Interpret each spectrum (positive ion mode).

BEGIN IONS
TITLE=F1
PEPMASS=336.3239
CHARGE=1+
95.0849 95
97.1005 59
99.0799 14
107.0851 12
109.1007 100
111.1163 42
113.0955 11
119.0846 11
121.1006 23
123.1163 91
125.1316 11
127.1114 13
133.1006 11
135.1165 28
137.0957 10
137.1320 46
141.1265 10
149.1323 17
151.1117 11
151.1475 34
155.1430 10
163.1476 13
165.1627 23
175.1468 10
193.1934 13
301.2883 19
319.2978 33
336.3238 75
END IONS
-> Best ion formula, uncertain: C22H42NO+. Confidence 0.87. RT 27.2 min.
Peak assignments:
  336.3238: C22H42NO+ (precursor)
  319.2978: C22H39O+ (NH3 lost)
  301.2883: C22H37+ (H2O + NH3 lost)
  193.1934: C14H25+
  175.1468: C13H19+
  165.1627: C12H21+
  163.1476: C12H19+
  155.1430: C10H19O+
  151.1475: C11H19+
  151.1117: C10H15O+
  149.1323: C11H17+
  141.1265: C9H17O+
  137.1320: C10H17+
  137.0957: C9H13O+
  135.1165: C10H15+
  133.1006: C10H13+
  127.1114: C8H15O+
  125.1316: C9H17+
  123.1163: C9H15+
  121.1006: C9H13+
  119.0846: C9H11+
  113.0955: C7H13O+
  111.1163: C8H15+
  109.1007: C8H13+
  107.0851: C8H11+
  99.0799: C6H11O+
  97.1005: C7H13+
  95.0849: C7H11+

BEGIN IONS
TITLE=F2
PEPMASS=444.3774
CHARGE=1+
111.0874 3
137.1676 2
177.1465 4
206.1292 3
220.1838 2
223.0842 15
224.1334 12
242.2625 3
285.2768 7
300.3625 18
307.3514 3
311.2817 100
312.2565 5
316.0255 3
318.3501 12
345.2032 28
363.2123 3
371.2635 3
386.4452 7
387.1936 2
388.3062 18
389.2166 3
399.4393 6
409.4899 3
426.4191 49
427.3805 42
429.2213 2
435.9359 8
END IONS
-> Not annotated. RT 27.4 min.

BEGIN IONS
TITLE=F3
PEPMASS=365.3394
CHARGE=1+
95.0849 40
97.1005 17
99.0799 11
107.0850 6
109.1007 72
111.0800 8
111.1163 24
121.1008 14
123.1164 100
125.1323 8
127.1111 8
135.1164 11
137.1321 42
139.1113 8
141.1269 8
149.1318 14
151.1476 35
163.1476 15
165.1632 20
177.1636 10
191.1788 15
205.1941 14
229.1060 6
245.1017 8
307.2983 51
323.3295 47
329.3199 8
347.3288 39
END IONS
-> Likely formula C24H44O2 ([M+H]+, ion C24H45O2+). Confidence 0.81. RT 27.5 min.
Peak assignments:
  347.3288: C24H43O+ (H2O lost)
  329.3199: C24H41+ (2 H2O lost)
  323.3295: C22H43O+ (C2H2O lost)
  307.2983: C21H39O+ (C3H6O lost)
  205.1941: C15H25+
  191.1788: C14H23+
  177.1636: C13H21+
  165.1632: C12H21+
  163.1476: C12H19+
  151.1476: C11H19+
  149.1318: C11H17+
  141.1269: C9H17O+
  139.1113: C9H15O+
  137.1321: C10H17+
  135.1164: C10H15+
  127.1111: C8H15O+
  125.1323: C9H17+
  123.1164: C9H15+
  121.1008: C9H13+
  111.1163: C8H15+
  111.0800: C7H11O+
  109.1007: C8H13+
  107.0850: C8H11+
  99.0799: C6H11O+
  97.1005: C7H13+
  95.0849: C7H11+

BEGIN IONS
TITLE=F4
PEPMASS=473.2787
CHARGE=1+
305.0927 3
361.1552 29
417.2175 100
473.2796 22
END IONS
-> Likely formula C28H41O4P ([M+H]+, ion C28H42O4P+). Class: Organic phosphoric acids and derivatives. Confidence 0.92. RT 27.7 min.
Peak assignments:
  473.2796: C28H42O4P+ (precursor)
  417.2175: C24H34O4P+ (C4H8 lost)
  361.1552: C20H26O4P+
Ranked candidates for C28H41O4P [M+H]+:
  CC(C)(C)c1cc2c(c(C(C)(C)C)c1)OP(=O)(O)Oc1c-2cc(C(C)(C)C)cc1C(C)(C)C, p=49%
  CCCc1cc2c(c(C(C)(C)C)c1)OP(=O)(O)Oc1c(cc(CCC)cc1C(C)(C)C)CC2, p=3%
  something else, p=48%

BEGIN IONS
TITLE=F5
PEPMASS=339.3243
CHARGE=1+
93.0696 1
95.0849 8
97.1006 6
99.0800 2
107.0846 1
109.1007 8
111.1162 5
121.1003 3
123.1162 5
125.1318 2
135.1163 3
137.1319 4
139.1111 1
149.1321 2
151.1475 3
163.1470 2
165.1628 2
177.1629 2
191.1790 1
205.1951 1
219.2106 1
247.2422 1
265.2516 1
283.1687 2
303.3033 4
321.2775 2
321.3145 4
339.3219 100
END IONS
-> [M+H]+ of C22H42O2. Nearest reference: FA 22:1; the fit is partial. RT 28.0 min.
Peak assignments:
  339.3219: C22H43O2+ (precursor)
  321.3145: C22H41O+ (H2O lost)
  303.3033: C22H39+ (2 H2O lost)
  177.1629: C13H21+
  165.1628: C12H21+
  163.1470: C12H19+
  151.1475: C11H19+
  149.1321: C11H17+
  137.1319: C10H17+
  135.1163: C10H15+
  125.1318: C9H17+
  123.1162: C9H15+
  121.1003: C9H13+
  111.1162: C8H15+
  109.1007: C8H13+
  107.0846: C8H11+
  99.0800: C6H11O+
  97.1006: C7H13+
  95.0849: C7H11+
  93.0696: C7H9+

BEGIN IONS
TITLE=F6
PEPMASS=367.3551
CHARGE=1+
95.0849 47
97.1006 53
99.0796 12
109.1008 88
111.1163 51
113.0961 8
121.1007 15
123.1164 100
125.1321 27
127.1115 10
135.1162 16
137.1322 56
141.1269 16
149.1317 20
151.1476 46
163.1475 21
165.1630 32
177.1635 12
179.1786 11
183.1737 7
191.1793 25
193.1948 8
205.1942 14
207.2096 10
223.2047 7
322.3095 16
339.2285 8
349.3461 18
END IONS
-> Composition C24H47O2+; not identified further. Confidence 1.00. RT 28.2 min.
Peak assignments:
  349.3461: C24H45O+ (H2O lost)
  223.2047: C15H27O+
  207.2096: C15H27+
  193.1948: C14H25+
  191.1793: C14H23+
  183.1737: C12H23O+
  179.1786: C13H23+
  177.1635: C13H21+
  165.1630: C12H21+
  163.1475: C12H19+
  151.1476: C11H19+
  149.1317: C11H17+
  141.1269: C9H17O+
  137.1322: C10H17+
  135.1162: C10H15+
  127.1115: C8H15O+
  125.1321: C9H17+
  123.1164: C9H15+
  121.1007: C9H13+
  113.0961: C7H13O+
  111.1163: C8H15+
  109.1008: C8H13+
  99.0796: C6H11O+
  97.1006: C7H13+
  95.0849: C7H11+

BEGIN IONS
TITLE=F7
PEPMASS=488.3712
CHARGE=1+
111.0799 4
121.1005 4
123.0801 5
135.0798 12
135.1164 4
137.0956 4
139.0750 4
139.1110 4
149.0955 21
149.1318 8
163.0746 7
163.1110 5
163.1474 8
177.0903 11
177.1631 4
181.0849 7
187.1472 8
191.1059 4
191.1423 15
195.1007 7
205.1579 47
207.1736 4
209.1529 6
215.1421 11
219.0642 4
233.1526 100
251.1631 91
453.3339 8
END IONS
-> Composition C30H50NO4+; not identified further. Confidence 0.99. RT 28.6 min.
Peak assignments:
  453.3339: C30H45O3+ (H2O + NH3 lost)
  251.1631: C15H23O3+
  233.1526: C15H21O2+
  219.0642: C12H11O4+
  215.1421: C15H19O+
  209.1529: C13H21O2+
  205.1579: C14H21O+
  195.1007: C11H15O3+
  191.1423: C13H19O+
  191.1059: C12H15O2+
  187.1472: C14H19+
  181.0849: C10H13O3+
  177.0903: C11H13O2+
  163.1474: C12H19+
  163.1110: C11H15O+
  163.0746: C10H11O2+
  149.1318: C11H17+
  149.0955: C10H13O+
  135.1164: C10H15+
  135.0798: C9H11O+
  123.0801: C8H11O+

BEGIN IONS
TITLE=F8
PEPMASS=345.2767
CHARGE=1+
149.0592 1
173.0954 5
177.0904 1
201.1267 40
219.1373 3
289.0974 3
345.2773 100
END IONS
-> Composition C23H37O2+; not identified further. Confidence 0.97. RT 28.8 min.
Peak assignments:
  345.2773: C23H37O2+ (precursor)
  219.1373: C14H19O2+
  201.1267: C14H17O+
  173.0954: C12H13O+

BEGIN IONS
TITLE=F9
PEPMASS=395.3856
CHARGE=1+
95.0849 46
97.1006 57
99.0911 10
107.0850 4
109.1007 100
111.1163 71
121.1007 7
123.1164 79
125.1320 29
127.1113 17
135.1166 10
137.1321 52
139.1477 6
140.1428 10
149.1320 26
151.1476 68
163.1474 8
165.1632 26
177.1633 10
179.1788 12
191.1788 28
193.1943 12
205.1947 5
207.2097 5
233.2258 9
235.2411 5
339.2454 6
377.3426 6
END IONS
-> Likely formula C26H50O2 ([M+H]+, ion C26H51O2+). Confidence 0.80. RT 29.2 min.
Peak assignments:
  235.2411: C17H31+
  207.2097: C15H27+
  205.1947: C15H25+
  193.1943: C14H25+
  191.1788: C14H23+
  179.1788: C13H23+
  177.1633: C13H21+
  165.1632: C12H21+
  163.1474: C12H19+
  151.1476: C11H19+
  149.1320: C11H17+
  139.1477: C10H19+
  137.1321: C10H17+
  135.1166: C10H15+
  127.1113: C8H15O+
  125.1320: C9H17+
  123.1164: C9H15+
  121.1007: C9H13+
  111.1163: C8H15+
  109.1007: C8H13+
  107.0850: C8H11+
  97.1006: C7H13+
  95.0849: C7H11+

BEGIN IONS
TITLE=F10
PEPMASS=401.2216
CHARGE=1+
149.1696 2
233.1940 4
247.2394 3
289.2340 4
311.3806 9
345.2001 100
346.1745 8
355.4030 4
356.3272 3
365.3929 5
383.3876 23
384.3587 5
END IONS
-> No confident match or formula. RT 29.6 min.

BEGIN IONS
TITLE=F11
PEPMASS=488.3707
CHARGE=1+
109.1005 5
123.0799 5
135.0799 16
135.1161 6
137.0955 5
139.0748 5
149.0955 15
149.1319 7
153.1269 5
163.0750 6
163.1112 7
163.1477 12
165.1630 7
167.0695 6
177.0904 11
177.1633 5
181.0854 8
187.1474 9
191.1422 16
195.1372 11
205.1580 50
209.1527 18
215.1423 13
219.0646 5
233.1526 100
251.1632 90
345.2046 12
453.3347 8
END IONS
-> Composition C30H50NO4+; not identified further. Confidence 0.99. RT 29.6 min.
Peak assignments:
  453.3347: C30H45O3+ (H2O + NH3 lost)
  345.2046: C21H29O4+
  251.1632: C15H23O3+
  233.1526: C15H21O2+
  219.0646: C12H11O4+
  215.1423: C15H19O+
  209.1527: C13H21O2+
  205.1580: C14H21O+
  195.1372: C12H19O2+
  191.1422: C13H19O+
  187.1474: C14H19+
  181.0854: C10H13O3+
  177.1633: C13H21+
  177.0904: C11H13O2+
  167.0695: C9H11O3+
  165.1630: C12H21+
  163.1477: C12H19+
  163.1112: C11H15O+
  163.0750: C10H11O2+
  153.1269: C10H17O+
  149.1319: C11H17+
  149.0955: C10H13O+
  139.0748: C8H11O2+
  137.0955: C9H13O+
  135.1161: C10H15+
  135.0799: C9H11O+
  123.0799: C8H11O+
  109.1005: C8H13+

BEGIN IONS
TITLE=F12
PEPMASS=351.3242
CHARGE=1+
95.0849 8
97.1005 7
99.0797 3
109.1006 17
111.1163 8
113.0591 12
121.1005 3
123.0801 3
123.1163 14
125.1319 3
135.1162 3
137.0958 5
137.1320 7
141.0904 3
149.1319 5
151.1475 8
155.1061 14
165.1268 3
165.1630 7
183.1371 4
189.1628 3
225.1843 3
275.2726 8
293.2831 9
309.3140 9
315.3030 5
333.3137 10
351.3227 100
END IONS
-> Composition C23H43O2+; not identified further. Confidence 0.99. RT 30.0 min.
Peak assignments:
  351.3227: C23H43O2+ (precursor)
  333.3137: C23H41O+ (H2O lost)
  315.3030: C23H39+ (2 H2O lost)
  309.3140: C21H41O+ (C2H2O lost)
  293.2831: C20H37O+ (C3H6O lost)
  275.2726: C20H35+ (C3H8O2 lost)
  225.1843: C14H25O2+
  189.1628: C14H21+
  183.1371: C11H19O2+
  165.1630: C12H21+
  165.1268: C11H17O+
  155.1061: C9H15O2+
  151.1475: C11H19+
  149.1319: C11H17+
  141.0904: C8H13O2+
  137.1320: C10H17+
  137.0958: C9H13O+
  135.1162: C10H15+
  125.1319: C9H17+
  123.1163: C9H15+
  123.0801: C8H11O+
  121.1005: C9H13+
  113.0591: C6H9O2+
  111.1163: C8H15+
  109.1006: C8H13+
  99.0797: C6H11O+
  97.1005: C7H13+
  95.0849: C7H11+

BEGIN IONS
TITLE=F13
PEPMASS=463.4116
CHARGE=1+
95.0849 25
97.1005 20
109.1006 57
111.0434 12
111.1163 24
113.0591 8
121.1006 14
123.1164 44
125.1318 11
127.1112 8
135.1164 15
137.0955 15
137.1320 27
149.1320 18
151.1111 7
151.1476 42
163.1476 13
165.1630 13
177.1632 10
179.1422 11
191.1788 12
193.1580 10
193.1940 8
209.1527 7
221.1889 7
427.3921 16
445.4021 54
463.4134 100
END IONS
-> Composition C30H55O3+; not identified further. Confidence 0.99. RT 30.1 min.
Peak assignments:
  463.4134: C30H55O3+ (precursor)
  445.4021: C30H53O2+ (H2O lost)
  427.3921: C30H51O+ (2 H2O lost)
  221.1889: C15H25O+
  209.1527: C13H21O2+
  193.1940: C14H25+
  193.1580: C13H21O+
  191.1788: C14H23+
  179.1422: C12H19O+
  177.1632: C13H21+
  165.1630: C12H21+
  163.1476: C12H19+
  151.1476: C11H19+
  151.1111: C10H15O+
  149.1320: C11H17+
  137.1320: C10H17+
  137.0955: C9H13O+
  135.1164: C10H15+
  127.1112: C8H15O+
  125.1318: C9H17+
  123.1164: C9H15+
  121.1006: C9H13+
  113.0591: C6H9O2+
  111.1163: C8H15+
  111.0434: C6H7O2+
  109.1006: C8H13+
  97.1005: C7H13+
  95.0849: C7H11+

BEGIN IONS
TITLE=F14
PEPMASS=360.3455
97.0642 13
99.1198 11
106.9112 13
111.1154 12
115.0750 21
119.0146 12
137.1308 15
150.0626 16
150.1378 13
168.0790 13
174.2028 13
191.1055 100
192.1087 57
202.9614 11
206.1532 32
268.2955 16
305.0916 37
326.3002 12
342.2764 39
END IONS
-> Unassigned. RT 30.1 min.

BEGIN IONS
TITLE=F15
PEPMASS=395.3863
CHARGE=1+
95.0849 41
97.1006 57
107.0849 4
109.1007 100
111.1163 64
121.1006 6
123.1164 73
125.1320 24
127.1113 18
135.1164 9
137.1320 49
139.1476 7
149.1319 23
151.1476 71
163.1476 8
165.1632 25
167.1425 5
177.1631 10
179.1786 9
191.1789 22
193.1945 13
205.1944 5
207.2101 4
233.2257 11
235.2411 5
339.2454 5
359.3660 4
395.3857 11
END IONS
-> Likely formula C26H50O2 ([M+H]+, ion C26H51O2+). Confidence 0.80. RT 30.2 min.
Peak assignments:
  395.3857: C26H51O2+ (precursor)
  359.3660: C26H47+ (2 H2O lost)
  235.2411: C17H31+
  207.2101: C15H27+
  205.1944: C15H25+
  193.1945: C14H25+
  191.1789: C14H23+
  179.1786: C13H23+
  177.1631: C13H21+
  167.1425: C11H19O+
  165.1632: C12H21+
  163.1476: C12H19+
  151.1476: C11H19+
  149.1319: C11H17+
  139.1476: C10H19+
  137.1320: C10H17+
  135.1164: C10H15+
  127.1113: C8H15O+
  125.1320: C9H17+
  123.1164: C9H15+
  121.1006: C9H13+
  111.1163: C8H15+
  109.1007: C8H13+
  107.0849: C8H11+
  97.1006: C7H13+
  95.0849: C7H11+

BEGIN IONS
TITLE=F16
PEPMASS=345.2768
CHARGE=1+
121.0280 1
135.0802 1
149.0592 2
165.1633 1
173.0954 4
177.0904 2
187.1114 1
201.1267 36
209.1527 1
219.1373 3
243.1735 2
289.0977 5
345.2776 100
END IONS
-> Composition C23H37O2+; not identified further. Confidence 0.97. RT 30.9 min.
Peak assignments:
  345.2776: C23H37O2+ (precursor)
  243.1735: C17H23O+
  219.1373: C14H19O2+
  201.1267: C14H17O+
  177.0904: C11H13O2+
  173.0954: C12H13O+
  149.0592: C9H9O2+

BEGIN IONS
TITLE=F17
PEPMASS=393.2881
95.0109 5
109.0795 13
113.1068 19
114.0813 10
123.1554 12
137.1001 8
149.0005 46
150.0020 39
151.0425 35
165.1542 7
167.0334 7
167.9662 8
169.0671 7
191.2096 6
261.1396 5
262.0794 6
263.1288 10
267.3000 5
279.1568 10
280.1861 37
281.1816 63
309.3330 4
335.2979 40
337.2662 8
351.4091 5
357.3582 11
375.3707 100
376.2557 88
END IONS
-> No confident match or formula. RT 31.0 min.

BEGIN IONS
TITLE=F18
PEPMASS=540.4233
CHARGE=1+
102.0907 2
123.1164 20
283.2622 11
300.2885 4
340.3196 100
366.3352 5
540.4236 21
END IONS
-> Composition C31H58NO6+; not identified further. Confidence 0.99. RT 31.1 min.
Peak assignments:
  540.4236: C31H58NO6+ (precursor)
  366.3352: C23H44NO2+
  340.3196: C21H42NO2+
  283.2622: C18H35O2+
  123.1164: C9H15+

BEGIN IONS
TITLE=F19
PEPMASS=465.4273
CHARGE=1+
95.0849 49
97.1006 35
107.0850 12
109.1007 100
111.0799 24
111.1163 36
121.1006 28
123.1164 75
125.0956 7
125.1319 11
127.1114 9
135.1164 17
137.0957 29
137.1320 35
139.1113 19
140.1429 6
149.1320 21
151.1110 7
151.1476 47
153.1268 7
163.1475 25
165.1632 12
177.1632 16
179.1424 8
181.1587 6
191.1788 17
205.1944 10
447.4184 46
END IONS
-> Composition C30H57O3+; not identified further. Confidence 0.97. RT 31.2 min.
Peak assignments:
  447.4184: C30H55O2+ (H2O lost)
  205.1944: C15H25+
  191.1788: C14H23+
  181.1587: C12H21O+
  179.1424: C12H19O+
  177.1632: C13H21+
  165.1632: C12H21+
  163.1475: C12H19+
  153.1268: C10H17O+
  151.1476: C11H19+
  151.1110: C10H15O+
  149.1320: C11H17+
  139.1113: C9H15O+
  137.1320: C10H17+
  137.0957: C9H13O+
  135.1164: C10H15+
  127.1114: C8H15O+
  125.1319: C9H17+
  125.0956: C8H13O+
  123.1164: C9H15+
  121.1006: C9H13+
  111.1163: C8H15+
  111.0799: C7H11O+
  109.1007: C8H13+
  107.0850: C8H11+
  97.1006: C7H13+
  95.0849: C7H11+

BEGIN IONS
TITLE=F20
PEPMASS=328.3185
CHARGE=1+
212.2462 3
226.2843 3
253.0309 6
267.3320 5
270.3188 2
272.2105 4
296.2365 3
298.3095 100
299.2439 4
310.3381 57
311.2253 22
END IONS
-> Composition C20H42NO2+; not identified further. Confidence 0.97. RT 31.3 min.
Peak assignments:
  298.3095: C19H40NO+ (CH2O lost)

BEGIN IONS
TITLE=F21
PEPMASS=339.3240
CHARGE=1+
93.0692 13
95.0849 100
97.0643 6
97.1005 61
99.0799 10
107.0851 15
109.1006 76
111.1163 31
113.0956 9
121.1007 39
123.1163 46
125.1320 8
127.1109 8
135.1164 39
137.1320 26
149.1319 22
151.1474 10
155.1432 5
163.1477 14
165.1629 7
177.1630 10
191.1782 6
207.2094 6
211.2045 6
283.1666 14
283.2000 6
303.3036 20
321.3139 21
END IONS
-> [M+H]+ of C22H42O2. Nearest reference: FA 22:1; the fit is partial. The chain is known only by its carbons and double bonds. RT 31.4 min.
Peak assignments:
  321.3139: C22H41O+ (H2O lost)
  303.3036: C22H39+ (2 H2O lost)
  207.2094: C15H27+
  177.1630: C13H21+
  165.1629: C12H21+
  163.1477: C12H19+
  151.1474: C11H19+
  149.1319: C11H17+
  137.1320: C10H17+
  135.1164: C10H15+
  127.1109: C8H15O+
  125.1320: C9H17+
  123.1163: C9H15+
  121.1007: C9H13+
  113.0956: C7H13O+
  111.1163: C8H15+
  109.1006: C8H13+
  107.0851: C8H11+
  99.0799: C6H11O+
  97.1005: C7H13+
  97.0643: C6H9O+
  95.0849: C7H11+
  93.0692: C7H9+

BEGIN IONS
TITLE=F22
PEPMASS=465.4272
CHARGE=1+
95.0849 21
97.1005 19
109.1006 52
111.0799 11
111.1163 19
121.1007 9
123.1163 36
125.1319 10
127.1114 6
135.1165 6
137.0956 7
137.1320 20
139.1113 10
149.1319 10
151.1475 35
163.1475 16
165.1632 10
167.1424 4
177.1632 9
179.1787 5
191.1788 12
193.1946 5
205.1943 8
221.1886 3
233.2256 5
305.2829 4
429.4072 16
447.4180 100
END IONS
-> Composition C30H57O3+; not identified further. Confidence 0.97. RT 32.2 min.
Peak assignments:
  447.4180: C30H55O2+ (H2O lost)
  429.4072: C30H53O+ (2 H2O lost)
  233.2256: C17H29+
  205.1943: C15H25+
  193.1946: C14H25+
  191.1788: C14H23+
  179.1787: C13H23+
  177.1632: C13H21+
  165.1632: C12H21+
  163.1475: C12H19+
  151.1475: C11H19+
  149.1319: C11H17+
  139.1113: C9H15O+
  137.1320: C10H17+
  137.0956: C9H13O+
  135.1165: C10H15+
  127.1114: C8H15O+
  125.1319: C9H17+
  123.1163: C9H15+
  121.1007: C9H13+
  111.1163: C8H15+
  111.0799: C7H11O+
  109.1006: C8H13+
  97.1005: C7H13+
  95.0849: C7H11+

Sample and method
Organism or sample type: Homo sapiens
Mass spectrometer: LTQ Orbitrap Velos
Study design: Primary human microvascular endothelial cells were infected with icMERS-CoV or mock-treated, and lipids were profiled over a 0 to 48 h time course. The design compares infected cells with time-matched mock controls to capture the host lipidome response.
Time: 48 h
Treatment: mock infection
Method: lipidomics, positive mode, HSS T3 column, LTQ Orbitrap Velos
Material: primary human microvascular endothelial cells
Extract: MPLEx chloroform phase (lipids)
Dataset: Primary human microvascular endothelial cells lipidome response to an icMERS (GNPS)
Tags: omics, lipidomics, MERS-CoV
